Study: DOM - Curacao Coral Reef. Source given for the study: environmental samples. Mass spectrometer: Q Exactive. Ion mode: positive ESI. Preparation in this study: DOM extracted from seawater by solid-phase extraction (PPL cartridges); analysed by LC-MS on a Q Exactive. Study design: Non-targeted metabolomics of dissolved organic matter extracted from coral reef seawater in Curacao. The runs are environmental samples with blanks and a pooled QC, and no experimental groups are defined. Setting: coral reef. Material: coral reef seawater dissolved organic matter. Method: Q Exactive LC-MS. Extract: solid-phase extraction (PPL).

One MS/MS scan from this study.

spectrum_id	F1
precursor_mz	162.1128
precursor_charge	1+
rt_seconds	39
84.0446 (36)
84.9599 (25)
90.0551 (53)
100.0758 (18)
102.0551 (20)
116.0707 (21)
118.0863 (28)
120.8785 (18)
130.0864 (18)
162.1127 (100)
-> Composition C7H16NO3+; not identified further. Estimated probability 1.00.
Assigned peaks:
- 84.0446 C4H6NO+ loss of C3H10O2
- 90.0551 C3H8NO2+ loss of C4H8O
- 100.0758 C5H10NO+ loss of C2H6O2
- 102.0551 C4H8NO2+ loss of C3H8O
- 116.0707 C5H10NO2+ loss of C2H6O
- 118.0863 C5H12NO2+ loss of C2H4O
- 130.0864 C6H12NO2+ loss of CH4O
- 162.1127 C7H16NO3+ (precursor)
